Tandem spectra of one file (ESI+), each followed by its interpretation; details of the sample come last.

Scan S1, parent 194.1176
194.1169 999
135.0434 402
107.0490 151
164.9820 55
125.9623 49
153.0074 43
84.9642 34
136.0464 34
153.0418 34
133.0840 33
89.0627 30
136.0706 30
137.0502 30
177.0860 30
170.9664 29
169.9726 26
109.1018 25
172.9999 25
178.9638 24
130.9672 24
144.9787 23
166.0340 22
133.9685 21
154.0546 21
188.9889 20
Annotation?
The ion is C11H16NO2+. Elutes at 2.5 min.
Peak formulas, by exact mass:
- 107.0490 C7H7O+ (loss of C4H9NO)
- 109.1018 C8H13+ (loss of C3H3NO2)
- 135.0434 C8H7O2+ (loss of C3H9N)
- 194.1169 C11H16NO2+ precursor

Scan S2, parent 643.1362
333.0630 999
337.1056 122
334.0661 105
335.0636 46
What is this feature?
The ion is C24H28N8NaO8S2+. Elutes at 3.2 min.

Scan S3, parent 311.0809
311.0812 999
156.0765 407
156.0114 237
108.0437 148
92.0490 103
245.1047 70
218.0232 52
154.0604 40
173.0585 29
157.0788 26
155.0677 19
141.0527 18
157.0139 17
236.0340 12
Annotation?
C12H14N4O4S, seen as [M+H]+. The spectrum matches Sulfadimethoxine, COc1cc(NS(=O)(=O)c2ccc(N)cc2)nc(OC)n1 (MSI level 2). Could also be Sulfadoxine (COc1ncnc(NS(=O)(=O)c2ccc(N)cc2)c1OC). Elutes at 3.2 min.
Peak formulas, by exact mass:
- 92.0490 C6H6N+
- 108.0437 C6H6NO+
- 154.0604 C6H8N3O2+ (loss of C6H7NO2S)
- 156.0114 C6H6NO2S+ (loss of C6H9N3O2)
- 156.0765 C6H10N3O2+ (loss of C6H5NO2S)
- 218.0232 C6H8N3O4S+ (loss of C6H7N)
- 245.1047 C12H13N4O2+ (loss of H2O2S)
- 311.0812 C12H15N4O4S+ precursor

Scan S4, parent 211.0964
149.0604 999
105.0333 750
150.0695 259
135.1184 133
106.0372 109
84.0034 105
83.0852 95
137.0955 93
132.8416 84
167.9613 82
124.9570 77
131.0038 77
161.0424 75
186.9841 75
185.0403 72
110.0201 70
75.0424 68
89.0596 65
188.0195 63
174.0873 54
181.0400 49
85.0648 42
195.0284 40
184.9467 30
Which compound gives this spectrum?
C11H15O4+; most likely C11H14O4 as [M+H]+. No structure assigned. Likely class: Benzene and substituted derivatives. Elutes at 3.5 min.
Peak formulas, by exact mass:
- 83.0852 C6H11+ (loss of C5H4O4)
- 85.0648 C5H9O+ (loss of C6H6O3)
- 89.0596 C4H9O2+ (loss of C7H6O2)
- 105.0333 C7H5O+ (loss of C4H10O3)
- 137.0955 C9H13O+ (loss of C2H2O3)
- 149.0604 C9H9O2+ (loss of C2H6O2)
Structure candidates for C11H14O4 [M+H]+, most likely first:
- 2-(2-Hydroxyethoxy)ethyl benzoate, O=C(OCCOCCO)c1ccccc1 0.38
- 2-(methoxymethoxy)ethyl benzoate, COCOCCOC(=O)c1ccccc1 0.22
- none of these 0.40

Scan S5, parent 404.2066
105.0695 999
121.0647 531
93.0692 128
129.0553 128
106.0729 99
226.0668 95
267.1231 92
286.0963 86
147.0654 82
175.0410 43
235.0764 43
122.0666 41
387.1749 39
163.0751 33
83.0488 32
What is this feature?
C22H30NO6+; most likely C22H26O6 as [M+NH4]+. No structure assigned. Elutes at 4.1 min.
Peak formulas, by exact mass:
- 93.0692 C7H9+
- 105.0695 C8H9+
- 121.0647 C8H9O+
- 129.0553 C6H9O3+
- 147.0654 C6H11O4+
- 267.1231 C14H19O5+ (loss of C8H11NO)
Structure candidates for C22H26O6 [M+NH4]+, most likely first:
- Cc1ccc(C2OC3COC(c4ccc(C)cc4)OC3C(C(O)CO)O2)cc1 0.47
- Cc1ccc(C2OCC(C(O)C(O)C3COC(c4ccc(C)cc4)O3)O2)cc1 0.09
- Cc1ccccc1C1OC2COC(c3ccccc3C)OC2C(C(O)CO)O1 0.04
- Cc1ccc(C2OCC(C3OC(c4ccc(C)cc4)OC3C(O)CO)O2)cc1 0.03
- none of these 0.37

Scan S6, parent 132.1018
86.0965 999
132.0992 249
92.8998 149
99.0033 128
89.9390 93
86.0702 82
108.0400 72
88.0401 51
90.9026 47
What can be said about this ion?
C6H14NO2+; most likely C6H13NO2 as [M+H]+. No structure assigned. Likely class: Carboxylic acids and derivatives. Elutes at 4.1 min.
Peak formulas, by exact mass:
- 86.0965 C5H12N+ (loss of CH2O2)
- 88.0401 C3H6NO2+ (loss of C3H8)
Structure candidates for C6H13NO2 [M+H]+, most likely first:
- Isoleucine, CCC(C)C(N)C(=O)O 0.18
- Leucine, CC(C)CC(N)C(=O)O 0.05
- none of these 0.77

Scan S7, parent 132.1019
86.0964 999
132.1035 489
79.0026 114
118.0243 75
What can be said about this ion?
C6H14NO2+; most likely C6H13NO2 as [M+H]+. No structure assigned. Elutes at 5.2 min.
Peak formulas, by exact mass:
- 86.0964 C5H12N+ (loss of CH2O2)
- 132.1035 C6H14NO2+ precursor
Structure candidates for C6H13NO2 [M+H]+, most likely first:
- Isoleucine, CCC(C)C(N)C(=O)O 0.30
- Leucine, CC(C)CC(N)C(=O)O 0.04
- none of these 0.66

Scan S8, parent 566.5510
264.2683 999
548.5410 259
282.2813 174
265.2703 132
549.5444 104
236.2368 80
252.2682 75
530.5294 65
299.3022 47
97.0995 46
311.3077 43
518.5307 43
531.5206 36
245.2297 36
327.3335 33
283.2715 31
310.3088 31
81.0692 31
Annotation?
Head-group and chain ions give ceramide: Cer 18:1;O2/18:0, C36H71NO3, [M+H]+. Double-bond positions are not determined. Elutes at 9.0 min.
Peak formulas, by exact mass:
- 236.2368 C16H30N+
- 252.2682 C17H34N+
- 264.2683 C18H34N+
- 518.5307 C35H68NO+ (loss of CH4O2)
- 530.5294 C36H68NO+ (loss of 2 H2O)
- 548.5410 C36H70NO2+ (loss of H2O)

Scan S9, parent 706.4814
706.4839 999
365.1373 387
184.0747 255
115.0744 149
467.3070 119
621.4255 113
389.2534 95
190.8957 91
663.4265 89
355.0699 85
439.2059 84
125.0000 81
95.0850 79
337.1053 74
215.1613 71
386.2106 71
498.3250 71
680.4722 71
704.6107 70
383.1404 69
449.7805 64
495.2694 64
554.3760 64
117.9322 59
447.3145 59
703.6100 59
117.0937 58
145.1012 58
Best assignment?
Lipid: PC O-32:7 (C40H68NO7P, [M+H]+). Elutes at 9.2 min.
Peak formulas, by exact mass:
- 95.0850 C7H11+
- 115.0744 C6H11O2+
- 125.0000 C2H6O4P+
- 145.1012 C11H13+
- 184.0747 C12H10NO+
- 383.1404 C22H24O4P+
- 498.3250 C31H47O3P+•
- 621.4255 C36H62O6P+ (loss of C4H7NO)
- 663.4265 C37H62NO7P+•
- 706.4839 C40H69NO7P+ precursor

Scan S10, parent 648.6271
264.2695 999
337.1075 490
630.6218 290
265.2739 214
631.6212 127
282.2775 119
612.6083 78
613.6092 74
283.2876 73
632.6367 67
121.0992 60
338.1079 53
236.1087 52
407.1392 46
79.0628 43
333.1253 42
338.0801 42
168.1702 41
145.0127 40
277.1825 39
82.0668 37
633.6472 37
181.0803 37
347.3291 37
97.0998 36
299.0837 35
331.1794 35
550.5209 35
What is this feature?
Lipid: Cer 18:1;O2/24:1 (C42H81NO3, [M+H]+). Double-bond positions are not determined. Elutes at 9.6 min.
Peak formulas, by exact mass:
- 264.2695 C18H34N+
- 282.2775 C18H36NO+
- 612.6083 C42H78NO+ (loss of 2 H2O)
- 630.6218 C42H80NO2+ (loss of H2O)

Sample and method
Instrument: maXis
Study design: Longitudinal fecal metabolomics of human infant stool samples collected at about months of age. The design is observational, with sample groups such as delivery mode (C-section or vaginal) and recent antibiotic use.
Run type: blank
Data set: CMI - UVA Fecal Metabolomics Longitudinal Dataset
Keywords: CMI, GNPS, Fecal, Metabolomics
Repository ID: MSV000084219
